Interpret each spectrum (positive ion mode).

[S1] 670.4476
81.0700;24 C6H9+,83.0856;17 C6H11+,85.1013;5 C6H13+,95.0855;33 C7H11+,97.1010;17 C7H13+,109.1011;33 C8H13+,111.1168;4 C8H15+,120.9660;90 C2HF3K+,121.1009;3,123.1168;13 C9H15+,145.9977;2,164.0081;100,209.0617;2,373.1756;3,463.7736;2,465.6646;2,481.4244;99 C31H58FS+,507.4394;25,529.4207;38,627.3986;18,667.8463;2,670.4417;24 C34H64F3KN5S+ (precursor)
Call: Level 4: C34H64F3N5S | [M+K]+. RT 322 s.

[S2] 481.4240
81.0700;35 C6H9+,83.0855;35 C6H11+,85.1011;25 C6H13+,95.0854;73 C7H11+,97.1012;30 C7H13+,109.1011;78 C8H13+,111.1167;6 C8H15+,123.1165;21 C9H15+,137.1323;7 C10H17+,231.9074;4,345.6735;5,447.3441;5,481.4258;100 C30H57O4+ (precursor)
Call: The ion is C30H57O4+. Class: Glycerolipids. Confidence 0.94. RT 323 s.

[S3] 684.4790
81.0700;11 C6H9+,83.0856;8 C6H11+,85.1012;5 C6H13+,95.0854;16 C7H11+,97.1011;11 C7H13+,109.1011;11 C8H13+,111.1167;4 C8H15+,120.9657;4,123.1167;10 C9H15+,137.1323;3,164.0079;6,271.2265;4 C16H31O3+,495.4402;100 C31H59O4+,543.4368;2
Call: PG 28:0, C34H67O10P, [M+NH4]+; phosphatidylglycerol (or its isomer BMP) by its class-specific fragments. RT 324 s.

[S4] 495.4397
79.0541;1,81.0700;46 C6H9+,83.0856;34 C6H11+,85.1012;18 C6H13+,95.0855;55 C7H11+,97.1011;38 C7H13+,109.1011;40 C8H13+,111.1167;13 C8H15+,123.1167;28 C9H15+,125.1326;2,137.1326;6 C10H17+,151.1482;2,179.1799;2,197.1891;2,207.2107;1,225.2204;1,270.2420;2,271.2449;2,448.3504;1,495.4405;100 C31H59O4+ (precursor)
Call: Ion formula probably C31H59O4+. Confidence 0.80. RT 324 s.

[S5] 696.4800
81.0699;15 C6H9+,83.0855;11 C6H11+,85.1012;4,95.0854;15 C7H11+,97.1011;13 C7H13+,109.1011;13 C8H13+,121.1013;4 C9H13+,123.1167;10 C9H15+,135.1166;3,237.2206;3,271.2263;4 C16H31O3+,507.4401;100 C32H59O4+
Call: Level 3: PG 29:1 | C35H67O10P | [M+NH4]+. RT 325 s.

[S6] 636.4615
81.0699;18 C6H9+,83.0856;12 C6H11+,85.1011;7 C6H13+,95.0855;21 C7H11+,97.1011;13 C7H13+,109.1012;16 C8H13+,111.1166;5 C8H15+,123.1166;13 C9H15+,137.1326;2,240.2326;2,270.2422;5 C16H32NO2+,271.2455;6,495.4407;100 C31H59O4+
Call: [M+H]+ of PE 28:0, C33H66NO8P (rule-based lipid annotation). RT 325 s.

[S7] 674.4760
79.0542;4 C6H7+,81.0700;40 C6H9+,83.0857;17 C6H11+,85.1010;5 C6H13+,95.0854;64 C7H11+,97.0651;5 C6H9O+,97.1014;5 C7H13+,109.1010;30 C8H13+,121.1011;6 C9H13+,123.1164;5 C9H15+,149.1322;4,151.1481;7 C11H19+,268.2621;5 C17H34NO+,271.2274;4 C16H31O3+,299.2572;100 C18H35O3+,399.2798;4,533.4549;98 C34H61O4+,662.6191;4
Call: [M+H]+ of PE 31:2, C36H68NO8P (rule-based lipid annotation). RT 326 s.

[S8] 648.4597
79.0543;3,81.0700;21 C6H9+,83.0856;15 C6H11+,85.1012;4,93.0698;4 C7H9+,95.0855;18 C7H11+,97.1011;15 C7H13+,107.0853;3,109.1011;15 C8H13+,111.1167;3,121.1010;8 C9H13+,123.1167;11 C9H15+,135.1166;7 C10H15+,137.1323;3,149.1323;3,237.2210;3,240.2319;5 C15H30NO+,271.2260;4 C16H31O3+,507.4404;100 C32H59O4+
Call: PE 29:1, C34H66NO8P, [M+H]+; phosphatidylethanolamine by its class-specific fragments. RT 329 s.

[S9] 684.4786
81.0699;14 C6H9+,83.0857;13 C6H11+,85.1012;5 C6H13+,95.0855;17 C7H11+,97.1012;13 C7H13+,109.1011;11 C8H13+,111.1165;4 C8H15+,120.9660;4,123.1166;11 C9H15+,164.0084;7,271.2263;5 C16H31O3+,299.2576;3,495.4402;100 C31H59O4+,543.4376;3
Call: Level 3: PG 28:0 | C34H67O10P | [M+NH4]+. RT 330 s.

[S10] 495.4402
81.0700;37 C6H9+,83.0856;32 C6H11+,85.1012;19 C6H13+,95.0854;51 C7H11+,97.1012;29 C7H13+,99.0808;1,109.1011;33 C8H13+,111.1168;12 C8H15+,123.1166;26 C9H15+,125.1324;5 C9H17+,137.1324;7 C10H17+,151.1482;4 C11H19+,179.1788;2,252.2455;1,277.2209;1,495.4403;100 C31H59O4+ (precursor)
Call: Ion formula probably C31H59O4+. Confidence 0.80. RT 330 s.

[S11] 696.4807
79.0544;2,81.0700;16 C6H9+,83.0856;11 C6H11+,85.1012;2,93.0699;2,95.0855;16 C7H11+,97.1011;13 C7H13+,107.0853;2,109.1011;11 C8H13+,111.1168;2,121.1010;6 C9H13+,123.1167;10 C9H15+,135.1165;5 C10H15+,137.1326;3,149.1323;3,237.2208;3,271.2260;5 C16H31O3+,507.4403;100 C32H59O4+
Call: PG 29:1, C35H67O10P, [M+NH4]+; phosphatidylglycerol (or its isomer BMP) by its class-specific fragments. Only the total of carbons and double bonds is known. RT 331 s.

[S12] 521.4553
79.0543;11 C6H7+,81.0700;58 C6H9+,83.0856;34 C6H11+,85.1012;9 C6H13+,93.0698;10 C7H9+,95.0855;60 C7H11+,97.0649;6 C6H9O+,97.1012;33 C7H13+,99.0803;2,107.0854;10 C8H11+,109.1011;37 C8H13+,111.1164;11 C8H15+,121.1010;21 C9H13+,123.1167;30 C9H15+,135.1168;16 C10H15+,137.1326;7 C10H17+,149.1325;9 C11H17+,163.1479;2,233.2259;2,251.2364;5 C17H31O+,271.2263;19 C16H31O3+,521.4561;100 C33H61O4+ (precursor)
Call: The ion is C33H61O4+. Class: Glycerolipids. Confidence 1.00. RT 331 s.

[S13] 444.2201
120.0444;9 C7H6NO+,178.0320;6 C9H8NOS+,190.0319;100 C10H8NOS+,208.0426;41 C10H10NO2S+,273.1845;6 C18H25O2+,426.2093;47 C25H32NO3S+ (loss of H2O),444.2213;8 C25H34NO4S+ (precursor)
Call: C25H34NO4S+; most likely C25H33NO4S as [M+H]+. No structure assigned. Confidence 0.97. RT 331 s.

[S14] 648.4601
79.0544;2,81.0700;19 C6H9+,83.0856;14 C6H11+,85.1013;3,93.0699;3,95.0855;18 C7H11+,97.1012;14 C7H13+,107.0855;4,109.1012;15 C8H13+,111.1167;3,121.1012;7 C9H13+,123.1167;11 C9H15+,135.1167;6 C10H15+,137.1326;3,149.1326;3,237.2215;3,240.2319;4,271.2242;4,507.4406;100 C32H59O4+
Call: [M+H]+ of PE 29:1, C34H66NO8P (rule-based lipid annotation). Only the total of carbons and double bonds is known. RT 335 s.

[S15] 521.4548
79.0543;11 C6H7+,81.0699;53 C6H9+,83.0856;35 C6H11+,85.1014;12 C6H13+,93.0699;17 C7H9+,95.0856;61 C7H11+,97.0646;2,97.1011;35 C7H13+,107.0854;15 C8H11+,109.1012;34 C8H13+,111.1166;13 C8H15+,121.1011;19 C9H13+,123.1167;29 C9H15+,135.1167;17 C10H15+,137.1328;9 C10H17+,149.1324;11 C11H17+,163.1478;2,179.1797;3 C13H23+,233.2258;4 C17H29+,271.0169;4,271.2260;29 C16H31O3+,521.4556;100 C33H61O4+ (precursor)
Call: C33H61O4+; most likely C33H62O5 as [M+H-H2O]+. No structure assigned. Class: Glycerolipids. Confidence 0.96. RT 337 s.

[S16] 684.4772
81.0700;14 C6H9+,83.0856;11 C6H11+,85.1011;5 C6H13+,95.0855;16 C7H11+,97.1011;13 C7H13+,109.1012;13 C8H13+,111.1168;6 C8H15+,120.9662;6,123.1166;10 C9H15+,137.1326;2,164.0083;6,299.2567;3,495.4402;100 C31H59O4+
Call: phosphatidylglycerol (or its isomer BMP); PG 28:0; C34H67O10P; [M+NH4]+. RT 338 s.

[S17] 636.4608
81.0700;14 C6H9+,83.0855;13 C6H11+,85.1012;6 C6H13+,95.0855;21 C7H11+,97.1010;14 C7H13+,109.1012;17 C8H13+,111.1168;4 C8H15+,123.1166;14 C9H15+,240.2324;5 C15H30NO+,495.4404;100 C31H59O4+
Call: [M+H]+ of PE 28:0, C33H66NO8P (rule-based lipid annotation). RT 338 s.

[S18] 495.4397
79.8714;3,81.0700;37 C6H9+,83.0856;28 C6H11+,85.1013;20 C6H13+,95.0854;50 C7H11+,97.1013;27 C7H13+,109.1013;42 C8H13+,109.8767;3,111.1166;13 C8H15+,123.1167;29 C9H15+,137.1325;6 C10H17+,161.1352;4,329.9735;3,405.1091;4,495.4404;100 C31H59O4+ (precursor)
Call: Ion formula probably C31H59O4+. Confidence 0.80. RT 339 s.

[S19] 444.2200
120.0442;11 C7H6NO+,178.0323;9 C9H8NOS+,190.0320;100 C10H8NOS+,208.0425;47 C10H10NO2S+,273.1844;6 C18H25O2+,426.2090;55 C25H32NO3S+ (loss of H2O),444.2201;6 C25H34NO4S+ (precursor)
Call: C25H34NO4S+; most likely C25H33NO4S as [M+H]+. No structure assigned. Confidence 0.97. RT 339 s.

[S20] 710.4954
79.0543;4,81.0700;21 C6H9+,83.0856;12 C6H11+,85.1012;4 C6H13+,93.0698;4,95.0854;21 C7H11+,97.1011;16 C7H13+,107.0851;2,109.1011;12 C8H13+,111.1167;5 C8H15+,120.9658;3,121.1010;7 C9H13+,123.1165;9 C9H15+,135.1168;9 C10H15+,149.1322;5 C11H17+,164.0081;5,271.2263;15 C16H31O3+,507.4402;16 C32H59O4+,521.4558;100 C33H61O4+
Call: phosphatidylglycerol (or its isomer BMP); PG 30:1; C36H69O10P; [M+NH4]+. RT 339 s.

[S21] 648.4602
81.0700;24 C6H9+,83.0856;15 C6H11+,85.1013;6 C6H13+,95.0855;23 C7H11+,97.1011;15 C7H13+,107.0855;2,109.1010;17 C8H13+,111.1169;2,121.1012;7 C9H13+,123.1164;11 C9H15+,135.1167;7 C10H15+,137.1324;2,219.2112;2,237.2218;3,240.2327;3,271.2270;5 C16H31O3+,507.4401;100 C32H59O4+
Call: phosphatidylethanolamine; PE 29:1; C34H66NO8P; [M+H]+. RT 341 s.

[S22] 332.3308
91.0542;49 C7H7+,105.0698;3 C8H9+,240.2685;25 C16H34N+ (loss of C7H8),332.3306;100 C23H42N+ (precursor)
Call: The ion is C23H42N+. Class: Benzene and substituted derivatives. Confidence 1.00. RT 341 s.

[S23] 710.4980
81.0699;10 C6H9+,83.0857;6 C6H11+,89.0595;6,95.0854;11 C7H11+,97.1012;6 C7H13+,99.0439;3,109.1011;8 C8H13+,121.1011;4,123.1167;4 C9H15+,133.0862;3,135.1163;3,271.2254;7 C16H31O3+,283.2626;100 C18H35O2+,507.4410;13 C32H59O4+,521.4554;45 C33H61O4+
Call: PG 30:1, C36H69O10P, [M+NH4]+; phosphatidylglycerol (or its isomer BMP) by its class-specific fragments. RT 342 s.

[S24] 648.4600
79.0544;3,81.0699;29 C6H9+,82.0735;3,83.0857;10 C6H11+,85.1011;3,93.0697;4,95.0854;23 C7H11+,97.1012;13 C7H13+,107.0854;12 C8H11+,109.1010;21 C8H13+,121.1008;15 C9H13+,123.1168;14 C9H15+,135.1165;9 C10H15+,137.1326;4,149.1322;3,163.1477;3,187.0750;4 C12H11O2+,197.1898;3,225.0909;14 C15H13O2+,226.0939;9,271.2259;5 C16H31O3+,507.4405;100 C32H59O4+
Call: Level 3: PE 29:1 | C34H66NO8P | [M+H]+. RT 343 s.

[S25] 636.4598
81.0700;22 C6H9+,83.0854;15 C6H11+,85.1010;10 C6H13+,95.0854;24 C7H11+,97.1011;19 C7H13+,109.1011;20 C8H13+,111.1170;5 C8H15+,123.1169;12 C9H15+,137.1326;3,240.2316;5 C15H30NO+,495.4399;100 C31H59O4+
Call: Fragments are those of a phosphatidylethanolamine. Mass fits PE 28:0, C33H66NO8P, as [M+H]+. RT 344 s.

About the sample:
Organism or sample type: Bacillus cereus
MS platform: Q Exactive
Study design: Bacillus cereus AH187 wild type and mutant strains were grown on solid LB medium for 48 h. The design compares mutants with the wild type by untargeted mass spectrometry.
Preparation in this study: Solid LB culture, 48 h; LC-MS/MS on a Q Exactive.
Strain: AH187
Medium: LB agar
Time: 48 h
Genotype: cesPT mutant
Dataset: Baccereus
Accession: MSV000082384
